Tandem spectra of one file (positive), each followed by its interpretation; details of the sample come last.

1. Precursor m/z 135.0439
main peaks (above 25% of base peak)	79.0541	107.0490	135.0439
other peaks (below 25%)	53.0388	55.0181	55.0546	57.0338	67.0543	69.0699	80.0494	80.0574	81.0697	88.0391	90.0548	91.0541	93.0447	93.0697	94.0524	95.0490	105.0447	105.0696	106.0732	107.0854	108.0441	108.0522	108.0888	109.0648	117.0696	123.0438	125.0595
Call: Ion formula C8H7O2+; adduct and structure open. Confidence 1.00. Retention 0.1 min.
Assigned peaks: 53.0388: C4H5+ (loss of C4H2O2); 55.0181: C3H3O+ (loss of C5H4O); 79.0541: C6H7+ (loss of C2O2); 91.0541: C7H7+ (loss of CO2); 107.0490: C7H7O+ (loss of CO); 135.0439: C8H7O2+ precursor

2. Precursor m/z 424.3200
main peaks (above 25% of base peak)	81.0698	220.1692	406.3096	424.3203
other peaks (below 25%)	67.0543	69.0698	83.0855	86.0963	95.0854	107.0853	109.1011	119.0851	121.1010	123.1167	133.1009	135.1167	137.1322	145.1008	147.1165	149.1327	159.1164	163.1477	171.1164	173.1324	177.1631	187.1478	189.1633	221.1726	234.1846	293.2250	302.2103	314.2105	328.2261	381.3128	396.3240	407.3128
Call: Ion formula C28H42NO2+; adduct and structure open. Confidence 0.93. Retention 0.1 min.
Assigned peaks: 69.0698: C5H9+; 81.0698: C6H9+; 86.0963: C5H12N+; 95.0854: C7H11+; 107.0853: C8H11+; 109.1011: C8H13+; 119.0851: C9H11+; 121.1010: C9H13+; 133.1009: C10H13+; 173.1324: C13H17+; 177.1631: C13H21+; 187.1478: C14H19+; 220.1692: C14H22NO+; 234.1846: C15H24NO+; 293.2250: C22H29+; 314.2105: C20H28NO2+; 328.2261: C21H30NO2+ (loss of C7H12); 396.3240: C27H42NO+ (loss of CO); 406.3096: C28H40NO+ (loss of H2O); 424.3203: C28H42NO2+ precursor

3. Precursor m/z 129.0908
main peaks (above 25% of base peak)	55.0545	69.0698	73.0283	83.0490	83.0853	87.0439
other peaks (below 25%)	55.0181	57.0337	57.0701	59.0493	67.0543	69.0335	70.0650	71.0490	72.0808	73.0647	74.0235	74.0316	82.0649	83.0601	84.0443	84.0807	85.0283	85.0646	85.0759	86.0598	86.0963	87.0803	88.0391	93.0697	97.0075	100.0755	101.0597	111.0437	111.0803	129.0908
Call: Ion C7H13O2+, likely [M+H]+ of C7H12O2; structure open. Confidence 0.95. Retention 0.1 min.
Structure candidates for C7H12O2 [M+H]+, most likely first: 2-heptenoic acid, CCCCC=CC(=O)O (21%); 4-methylhex-2-enoic acid, CCC(C)C=CC(=O)O (8%); not listed (71%)
Assigned peaks: 55.0181: C3H3O+ (loss of C4H10O); 55.0545: C4H7+ (loss of C3H6O2); 67.0543: C5H7+ (loss of C2H6O2); 69.0335: C4H5O+ (loss of C3H8O); 69.0698: C5H9+ (loss of C2H4O2); 71.0490: C4H7O+ (loss of C3H6O); 73.0283: C3H5O2+ (loss of C4H8); 83.0490: C5H7O+ (loss of C2H6O); 83.0853: C6H11+ (loss of CH2O2); 85.0283: C4H5O2+ (loss of C3H8); 87.0439: C4H7O2+ (loss of C3H6); 93.0697: C7H9+ (loss of 2 H2O); 101.0597: C5H9O2+ (loss of C2H4); 111.0803: C7H11O+ (loss of H2O); 129.0908: C7H13O2+ precursor

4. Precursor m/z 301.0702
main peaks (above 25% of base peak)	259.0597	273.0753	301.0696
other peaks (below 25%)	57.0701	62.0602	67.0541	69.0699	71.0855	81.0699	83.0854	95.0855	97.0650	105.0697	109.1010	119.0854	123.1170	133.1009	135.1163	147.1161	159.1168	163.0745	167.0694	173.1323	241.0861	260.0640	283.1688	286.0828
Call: Ion formula C16H13O6+; adduct and structure open. Confidence 0.98. Retention 0.2 min.
Assigned peaks: 259.0597: C14H11O5+ (loss of C2H2O); 273.0753: C15H13O5+ (loss of CO); 301.0696: C16H13O6+ precursor

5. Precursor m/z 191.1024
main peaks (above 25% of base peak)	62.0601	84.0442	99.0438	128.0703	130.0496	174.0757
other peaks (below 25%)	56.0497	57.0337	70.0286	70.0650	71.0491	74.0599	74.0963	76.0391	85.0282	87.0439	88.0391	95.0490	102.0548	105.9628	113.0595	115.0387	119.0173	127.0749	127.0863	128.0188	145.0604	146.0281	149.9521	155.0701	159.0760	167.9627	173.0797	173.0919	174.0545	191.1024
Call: Ion C7H15N2O4+, likely [M+H]+ of C7H14N2O4; structure open. Likely class: Carboxylic acids and derivatives. Confidence 0.97. Retention 0.3 min.
Structure candidates for C7H14N2O4 [M+H]+, most likely first: n5-(2-hydroxyethyl)-l-glutamine, NC(CCC(=O)NCCO)C(=O)O (23%); 2-amino-5-(2-aminoethoxy)-5-oxopentanoic acid, NCCOC(=O)CCC(N)C(=O)O (9%); not listed (68%)
Assigned peaks: 57.0337: C3H5O+; 62.0601: C2H8NO+; 70.0286: C3H4NO+; 70.0650: C4H8N+; 71.0491: C4H7O+; 74.0599: C3H8NO+; 74.0963: C4H12N+; 76.0391: C2H6NO2+; 84.0442: C4H6NO+; 85.0282: C4H5O2+; 95.0490: C6H7O+ (loss of CH8N2O3); 99.0438: C5H7O2+ (loss of C2H8N2O2); 113.0595: C6H9O2+ (loss of CH6N2O2); 115.0387: C5H7O3+ (loss of C2H8N2O); 127.0863: C6H11N2O+ (loss of CH2O2 + H2O); 128.0703: C6H10NO2+ (loss of CH5NO2); 130.0496: C5H8NO3+ (loss of C2H7NO); 145.0604: C5H9N2O3+ (loss of C2H6O); 159.0760: C6H11N2O3+ (loss of CH4O); 173.0919: C7H13N2O3+ (loss of H2O); 174.0757: C7H12NO4+ (loss of NH3); 191.1024: C7H15N2O4+ precursor

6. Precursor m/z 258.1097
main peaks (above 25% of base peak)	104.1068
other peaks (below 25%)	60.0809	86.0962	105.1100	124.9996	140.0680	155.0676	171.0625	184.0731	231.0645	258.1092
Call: [M]+ of Glycero-3-phosphocholine (C8H21NO6P); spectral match. OC(CO)COP(=O)(O)OCC[N+](C)(C)C. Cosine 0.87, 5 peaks. Retention 0.3 min.
Assigned peaks: 60.0809: C3H10N+; 86.0962: C5H12N+; 104.1068: C5H14NO+; 124.9996: C2H6O4P+; 184.0731: C5H15NO4P+ (loss of C3H6O2); 258.1092: C8H21NO6P+ precursor

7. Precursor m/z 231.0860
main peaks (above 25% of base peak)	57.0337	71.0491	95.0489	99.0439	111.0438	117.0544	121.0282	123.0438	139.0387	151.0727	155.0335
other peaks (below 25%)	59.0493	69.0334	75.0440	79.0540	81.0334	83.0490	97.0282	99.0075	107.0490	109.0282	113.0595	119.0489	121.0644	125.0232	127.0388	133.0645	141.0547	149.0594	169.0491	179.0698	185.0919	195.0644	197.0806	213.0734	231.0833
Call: Ion formula C10H15O6+; adduct and structure open. Confidence 0.93. Retention 0.5 min.
Assigned peaks: 57.0337: C3H5O+; 59.0493: C3H7O+; 69.0334: C4H5O+; 71.0491: C4H7O+; 75.0440: C3H7O2+; 79.0540: C6H7+; 81.0334: C5H5O+; 83.0490: C5H7O+; 95.0489: C6H7O+; 97.0282: C5H5O2+; 99.0075: C4H3O3+; 99.0439: C5H7O2+; 107.0490: C7H7O+; 109.0282: C6H5O2+; 111.0438: C6H7O2+; 113.0595: C6H9O2+; 117.0544: C5H9O3+; 119.0489: C8H7O+; 121.0282: C7H5O2+; 121.0644: C8H9O+; 123.0438: C7H7O2+; 125.0232: C6H5O3+; 127.0388: C6H7O3+; 133.0645: C9H9O+ (loss of CH6O5); 139.0387: C7H7O3+ (loss of C3H8O3); 141.0547: C7H9O3+ (loss of C3H6O3); 149.0594: C9H9O2+ (loss of CH6O4); 155.0335: C7H7O4+ (loss of C3H8O2); 169.0491: C8H9O4+ (loss of C2H6O2); 195.0644: C10H11O4+ (loss of 2 H2O); 231.0833: C10H15O6+ precursor

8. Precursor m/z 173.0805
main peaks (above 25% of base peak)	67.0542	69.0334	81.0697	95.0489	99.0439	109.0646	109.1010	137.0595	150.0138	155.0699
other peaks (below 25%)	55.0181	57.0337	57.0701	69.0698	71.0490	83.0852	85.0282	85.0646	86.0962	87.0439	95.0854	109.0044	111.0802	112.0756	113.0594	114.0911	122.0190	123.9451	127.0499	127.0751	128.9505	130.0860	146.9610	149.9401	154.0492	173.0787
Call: Precursor ion composition C8H13O4+; no structure assigned. Retention 0.5 min.
Assigned peaks: 55.0181: C3H3O+; 57.0337: C3H5O+; 57.0701: C4H9+; 67.0542: C5H7+; 69.0334: C4H5O+; 69.0698: C5H9+; 71.0490: C4H7O+; 81.0697: C6H9+ (loss of C2H4O4); 83.0852: C6H11+ (loss of C2H2O4); 85.0282: C4H5O2+ (loss of C4H8O2); 85.0646: C5H9O+ (loss of C3H4O3); 87.0439: C4H7O2+ (loss of C4H6O2); 95.0489: C6H7O+ (loss of C2H6O3); 95.0854: C7H11+ (loss of CH2O4); 99.0439: C5H7O2+ (loss of C3H6O2); 109.0646: C7H9O+ (loss of CH2O2 + H2O); 111.0802: C7H11O+ (loss of CH2O3); 113.0594: C6H9O2+ (loss of C2H4O2); 127.0751: C7H11O2+ (loss of CH2O2); 137.0595: C8H9O2+ (loss of 2 H2O); 155.0699: C8H11O3+ (loss of H2O); 173.0787: C8H13O4+ precursor

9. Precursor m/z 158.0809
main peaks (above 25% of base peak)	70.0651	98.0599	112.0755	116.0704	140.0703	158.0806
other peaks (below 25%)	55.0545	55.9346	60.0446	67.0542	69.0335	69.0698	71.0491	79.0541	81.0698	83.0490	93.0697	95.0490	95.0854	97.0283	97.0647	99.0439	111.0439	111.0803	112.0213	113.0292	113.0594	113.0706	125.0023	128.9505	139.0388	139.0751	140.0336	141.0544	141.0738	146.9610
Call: Ion C7H12NO3+, likely [M+H]+ of C7H11NO3; structure open. Confidence 0.75. Retention 0.5 min.
Structure candidates for C7H11NO3 [M+H]+, most likely first: N-acetylproline, CC(=O)N1CCCC1C(=O)O (6%); 2-acetamidopent-2-enoic acid, CCC=C(NC(C)=O)C(=O)O (4%); not listed (90%)
Assigned peaks: 55.0545: C4H7+; 60.0446: C2H6NO+ (loss of C5H6O2); 67.0542: C5H7+ (loss of C2H5NO3); 69.0335: C4H5O+ (loss of C3H7NO2); 69.0698: C5H9+ (loss of C2H3NO3); 70.0651: C4H8N+ (loss of C3H4O3); 71.0491: C4H7O+ (loss of C3H5NO2); 79.0541: C6H7+ (loss of CH5NO3); 81.0698: C6H9+ (loss of CH3NO3); 83.0490: C5H7O+ (loss of C2H5NO2); 95.0490: C6H7O+ (loss of CH5NO2); 97.0283: C5H5O2+ (loss of C2H7NO); 97.0647: C6H9O+ (loss of CH3NO2); 98.0599: C5H8NO+ (loss of C2H4O2); 99.0439: C5H7O2+ (loss of C2H5NO); 111.0439: C6H7O2+ (loss of CH5NO); 112.0755: C6H10NO+ (loss of CH2O2); 113.0594: C6H9O2+ (loss of CH3NO); 116.0704: C5H10NO2+ (loss of C2H2O); 140.0703: C7H10NO2+ (loss of H2O); 141.0544: C7H9O3+ (loss of NH3); 158.0806: C7H12NO3+ precursor

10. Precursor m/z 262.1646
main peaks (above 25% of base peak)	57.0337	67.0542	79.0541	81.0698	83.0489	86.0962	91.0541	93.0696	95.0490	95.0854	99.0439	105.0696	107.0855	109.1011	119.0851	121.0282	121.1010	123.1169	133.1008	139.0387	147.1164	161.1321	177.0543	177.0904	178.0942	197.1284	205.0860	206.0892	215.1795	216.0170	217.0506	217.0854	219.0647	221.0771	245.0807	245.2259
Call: Ion formula C12H24NO5+; adduct and structure open. Another ion of the same compound would help confirm this. Confidence 0.95. Retention 0.5 min.
Assigned peaks: 57.0337: C3H5O+; 67.0542: C5H7+; 79.0541: C6H7+; 81.0698: C6H9+; 83.0489: C5H7O+; 86.0962: C5H12N+; 91.0541: C7H7+; 93.0696: C7H9+; 95.0490: C6H7O+; 95.0854: C7H11+; 99.0439: C5H7O2+; 105.0696: C8H9+; 107.0855: C8H11+; 109.1011: C8H13+; 119.0851: C9H11+; 121.0282: C7H5O2+; 121.1010: C9H13+; 123.1169: C9H15+; 133.1008: C10H13+; 139.0387: C7H7O3+; 147.1164: C11H15+; 177.0904: C11H13O2+ (loss of CH11NO3)

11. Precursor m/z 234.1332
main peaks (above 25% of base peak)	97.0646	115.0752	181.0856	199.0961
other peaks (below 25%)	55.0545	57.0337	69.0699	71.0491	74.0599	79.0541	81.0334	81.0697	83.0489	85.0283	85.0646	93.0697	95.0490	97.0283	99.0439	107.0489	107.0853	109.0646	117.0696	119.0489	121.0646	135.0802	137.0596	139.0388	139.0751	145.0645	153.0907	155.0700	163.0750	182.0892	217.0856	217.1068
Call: Ion formula C10H20NO5+; adduct and structure open. Confidence 1.00. Retention 0.6 min.
Assigned peaks: 55.0545: C4H7+; 57.0337: C3H5O+; 69.0699: C5H9+; 71.0491: C4H7O+; 79.0541: C6H7+; 81.0334: C5H5O+; 81.0697: C6H9+; 83.0489: C5H7O+; 85.0283: C4H5O2+; 85.0646: C5H9O+; 93.0697: C7H9+; 95.0490: C6H7O+; 97.0283: C5H5O2+; 97.0646: C6H9O+; 99.0439: C5H7O2+; 107.0489: C7H7O+; 107.0853: C8H11+; 109.0646: C7H9O+; 115.0752: C6H11O2+; 117.0696: C9H9+; 119.0489: C8H7O+; 121.0646: C8H9O+; 135.0802: C9H11O+ (loss of CH9NO4); 137.0596: C8H9O2+ (loss of C2H11NO3); 139.0388: C7H7O3+ (loss of C3H13NO2); 139.0751: C8H11O2+ (loss of C2H9NO3); 145.0645: C10H9O+ (loss of H11NO4); 153.0907: C9H13O2+ (loss of CH7NO3); 155.0700: C8H11O3+ (loss of C2H9NO2); 163.0750: C10H11O2+ (loss of H9NO3); 181.0856: C10H13O3+ (loss of 2 H2O + NH3); 199.0961: C10H15O4+ (loss of H2O + NH3); 217.1068: C10H17O5+ (loss of NH3)

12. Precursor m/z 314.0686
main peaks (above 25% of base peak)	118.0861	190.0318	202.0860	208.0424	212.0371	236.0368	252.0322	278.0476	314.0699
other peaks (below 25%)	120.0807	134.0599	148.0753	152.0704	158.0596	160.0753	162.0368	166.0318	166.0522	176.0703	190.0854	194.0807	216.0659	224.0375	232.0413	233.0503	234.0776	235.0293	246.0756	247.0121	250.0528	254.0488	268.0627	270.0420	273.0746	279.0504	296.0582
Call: Ion formula C13H16NO6S+; adduct and structure open. Confidence 1.00. Retention 0.6 min.
Assigned peaks: 118.0861: C5H12NO2+; 120.0807: C8H10N+; 134.0599: C8H8NO+; 148.0753: C9H10NO+; 152.0704: C8H10NO2+; 158.0596: C10H8NO+; 160.0753: C10H10NO+; 162.0368: C9H8NS+; 166.0318: C8H8NOS+; 166.0522: C5H12NO3S+; 176.0703: C10H10NO2+; 190.0318: C10H8NOS+; 190.0854: C11H12NO2+; 194.0807: C10H12NO3+; 202.0860: C12H12NO2+; 208.0424: C10H10NO2S+; 212.0371: C9H10NO3S+; 216.0659: C12H10NO3+ (loss of CH6O3S); 224.0375: C10H10NO3S+ (loss of C3H6O3); 232.0413: C12H10NO2S+ (loss of CH6O4); 235.0293: C11H9NO3S+•; 236.0368: C11H10NO3S+ (loss of C2H6O3); 246.0756: C13H12NO4+ (loss of H4O2S); 250.0528: C12H12NO3S+ (loss of CH2O2 + H2O); 252.0322: C11H10NO4S+ (loss of C2H6O2); 268.0627: C12H14NO4S+ (loss of CH2O2); 270.0420: C11H12NO5S+ (loss of C2H4O); 278.0476: C13H12NO4S+ (loss of 2 H2O); 296.0582: C13H14NO5S+ (loss of H2O); 314.0699: C13H16NO6S+ precursor

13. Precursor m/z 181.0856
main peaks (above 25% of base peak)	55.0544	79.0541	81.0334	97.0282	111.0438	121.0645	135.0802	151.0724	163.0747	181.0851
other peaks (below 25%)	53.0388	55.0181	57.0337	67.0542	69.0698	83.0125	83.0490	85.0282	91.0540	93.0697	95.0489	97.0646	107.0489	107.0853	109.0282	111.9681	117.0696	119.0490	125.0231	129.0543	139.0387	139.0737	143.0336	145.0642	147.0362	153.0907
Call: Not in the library, but it fragments like 4-tert-Butylcatechol (CC(C)(C)c1ccc(O)c(O)c1) offset by +13.9793 = +O -H2. Ion C10H13O3+, neutral C10H12O3. The formula is firmer than the structure. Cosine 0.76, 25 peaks. Co-elutes with scan 11, which gives this ion as a fragment: possibly formed in the source. Retention 0.6 min.
Assigned peaks: 53.0388: C4H5+; 55.0181: C3H3O+; 55.0544: C4H7+; 57.0337: C3H5O+; 67.0542: C5H7+; 69.0698: C5H9+; 79.0541: C6H7+; 81.0334: C5H5O+; 83.0125: C4H3O2+ (loss of C6H10O); 83.0490: C5H7O+ (loss of C5H6O2); 85.0282: C4H5O2+ (loss of C6H8O); 91.0540: C7H7+ (loss of C3H6O3); 93.0697: C7H9+ (loss of C3H4O3); 95.0489: C6H7O+ (loss of C4H6O2); 97.0282: C5H5O2+ (loss of C5H8O); 97.0646: C6H9O+ (loss of C4H4O2); 107.0489: C7H7O+ (loss of C3H6O2); 107.0853: C8H11+ (loss of C2H2O3); 109.0282: C6H5O2+ (loss of C4H8O); 111.0438: C6H7O2+ (loss of C4H6O); 119.0490: C8H7O+ (loss of C2H6O2); 121.0645: C8H9O+ (loss of C2H4O2); 125.0231: C6H5O3+ (loss of C4H8); 135.0802: C9H11O+ (loss of CH2O2); 145.0642: C10H9O+ (loss of 2 H2O); 153.0907: C9H13O2+ (loss of CO); 163.0747: C10H11O2+ (loss of H2O); 181.0851: C10H13O3+ precursor

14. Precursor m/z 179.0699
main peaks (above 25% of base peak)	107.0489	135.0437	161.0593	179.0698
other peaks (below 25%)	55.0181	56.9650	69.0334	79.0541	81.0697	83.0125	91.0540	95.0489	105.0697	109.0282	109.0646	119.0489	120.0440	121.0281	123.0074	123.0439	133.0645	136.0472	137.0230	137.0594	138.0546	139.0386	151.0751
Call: Level 3: related to the [M+H-H2O]+ ion of Caffeic acid, O=C(O)C=Cc1ccc(O)c(O)c1, with +CH4 (+16.0313 Da). That gives C10H11O3+. The formula is firmer than the structure. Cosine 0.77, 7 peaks. Retention 0.6 min.
Assigned peaks: 79.0541: C6H7+; 95.0489: C6H7O+ (loss of C4H4O2); 105.0697: C8H9+ (loss of C2H2O3); 107.0489: C7H7O+ (loss of C3H4O2); 133.0645: C9H9O+ (loss of CH2O2); 135.0437: C8H7O2+ (loss of C2H4O); 151.0751: C9H11O2+ (loss of CO); 161.0593: C10H9O2+ (loss of H2O); 179.0698: C10H11O3+ precursor

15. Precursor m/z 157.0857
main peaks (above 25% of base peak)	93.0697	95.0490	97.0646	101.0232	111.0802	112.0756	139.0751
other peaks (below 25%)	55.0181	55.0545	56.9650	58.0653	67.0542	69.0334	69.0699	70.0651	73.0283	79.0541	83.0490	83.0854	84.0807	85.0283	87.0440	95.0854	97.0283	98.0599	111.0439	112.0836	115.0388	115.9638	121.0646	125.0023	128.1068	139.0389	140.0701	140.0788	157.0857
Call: Ion formula C8H13O3+; adduct and structure open. Confidence 1.00. Retention 0.7 min.
Assigned peaks: 55.0181: C3H3O+; 55.0545: C4H7+; 67.0542: C5H7+ (loss of C3H6O3); 69.0334: C4H5O+ (loss of C4H8O2); 69.0699: C5H9+ (loss of C3H4O3); 73.0283: C3H5O2+ (loss of C5H8O); 79.0541: C6H7+ (loss of C2H6O3); 83.0490: C5H7O+ (loss of C3H6O2); 83.0854: C6H11+ (loss of C2H2O3); 85.0283: C4H5O2+ (loss of C4H8O); 87.0440: C4H7O2+ (loss of C4H6O); 93.0697: C7H9+ (loss of CH2O2 + H2O); 95.0490: C6H7O+ (loss of C2H6O2); 95.0854: C7H11+ (loss of CH2O3); 97.0283: C5H5O2+ (loss of C3H8O); 97.0646: C6H9O+ (loss of C2H4O2); 101.0232: C4H5O3+ (loss of C4H8); 111.0439: C6H7O2+ (loss of C2H6O); 111.0802: C7H11O+ (loss of CH2O2); 115.0388: C5H7O3+ (loss of C3H6); 121.0646: C8H9O+ (loss of 2 H2O); 139.0751: C8H11O2+ (loss of H2O); 157.0857: C8H13O3+ precursor

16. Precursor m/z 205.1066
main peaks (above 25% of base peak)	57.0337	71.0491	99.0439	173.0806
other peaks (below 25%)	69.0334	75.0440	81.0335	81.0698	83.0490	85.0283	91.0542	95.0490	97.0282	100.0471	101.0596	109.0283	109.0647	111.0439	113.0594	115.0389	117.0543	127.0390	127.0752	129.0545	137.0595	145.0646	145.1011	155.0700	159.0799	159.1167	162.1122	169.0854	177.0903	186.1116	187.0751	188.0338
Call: Ion formula C9H17O5+; adduct and structure open. Confidence 0.99. Retention 0.7 min.
Assigned peaks: 57.0337: C3H5O+; 69.0334: C4H5O+; 71.0491: C4H7O+; 75.0440: C3H7O2+; 81.0698: C6H9+; 83.0490: C5H7O+; 85.0283: C4H5O2+; 95.0490: C6H7O+; 97.0282: C5H5O2+; 99.0439: C5H7O2+; 101.0596: C5H9O2+; 109.0647: C7H9O+ (loss of C2H8O4); 111.0439: C6H7O2+ (loss of C3H10O3); 113.0594: C6H9O2+ (loss of C3H8O3); 115.0389: C5H7O3+ (loss of C4H10O2); 117.0543: C5H9O3+ (loss of C4H8O2); 127.0752: C7H11O2+ (loss of C2H6O3); 129.0545: C6H9O3+ (loss of C3H8O2); 137.0595: C8H9O2+ (loss of CH8O3); 155.0700: C8H11O3+ (loss of CH6O2); 173.0806: C8H13O4+ (loss of CH4O)

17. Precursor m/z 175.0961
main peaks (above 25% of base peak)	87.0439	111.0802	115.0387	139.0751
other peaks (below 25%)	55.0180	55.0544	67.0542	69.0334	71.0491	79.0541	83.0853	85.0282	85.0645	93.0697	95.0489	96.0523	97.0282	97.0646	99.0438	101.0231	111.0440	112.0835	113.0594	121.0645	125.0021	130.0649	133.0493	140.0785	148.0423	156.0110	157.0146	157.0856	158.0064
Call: Ion C8H15O4+, likely [M+H]+ of C8H14O4; structure open. Confidence 0.97. Retention 0.8 min.
Assigned peaks: 55.0180: C3H3O+; 79.0541: C6H7+ (loss of C2H8O4); 83.0853: C6H11+ (loss of C2H4O4); 85.0282: C4H5O2+ (loss of C4H10O2); 87.0439: C4H7O2+ (loss of C4H8O2); 93.0697: C7H9+ (loss of CH6O4); 95.0489: C6H7O+ (loss of C2H8O3); 97.0646: C6H9O+ (loss of C2H6O3); 101.0231: C4H5O3+ (loss of C4H10O); 111.0802: C7H11O+ (loss of CH2O2 + H2O); 113.0594: C6H9O2+ (loss of C2H6O2); 115.0387: C5H7O3+ (loss of C3H8O); 121.0645: C8H9O+ (loss of 3 H2O); 139.0751: C8H11O2+ (loss of 2 H2O); 157.0856: C8H13O3+ (loss of H2O)

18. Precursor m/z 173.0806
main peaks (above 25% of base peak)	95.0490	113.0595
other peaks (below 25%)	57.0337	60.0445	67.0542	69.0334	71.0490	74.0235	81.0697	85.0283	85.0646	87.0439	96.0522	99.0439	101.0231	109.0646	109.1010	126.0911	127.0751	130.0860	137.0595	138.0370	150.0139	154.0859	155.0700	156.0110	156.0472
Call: Ion formula C8H13O4+; adduct and structure open. Confidence 1.00. Retention 0.8 min.
Assigned peaks: 57.0337: C3H5O+; 67.0542: C5H7+; 71.0490: C4H7O+; 85.0283: C4H5O2+ (loss of C4H8O2); 87.0439: C4H7O2+ (loss of C4H6O2); 95.0490: C6H7O+ (loss of C2H6O3); 99.0439: C5H7O2+ (loss of C3H6O2); 101.0231: C4H5O3+ (loss of C4H8O); 109.0646: C7H9O+ (loss of CH2O2 + H2O); 113.0595: C6H9O2+ (loss of C2H4O2); 127.0751: C7H11O2+ (loss of CH2O2); 155.0700: C8H11O3+ (loss of H2O)

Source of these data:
Sample origin: Alternaria
MS platform: Q Exactive
This injection: time: 3 weeks; extract: ethyl acetate; material: fungal culture extract; method: C18 reverse phase, positive ESI, Q Exactive
Study: Chemical and Genetic Fungal Diversity
Keywords: LCMS, ALTERNARIA
Accession: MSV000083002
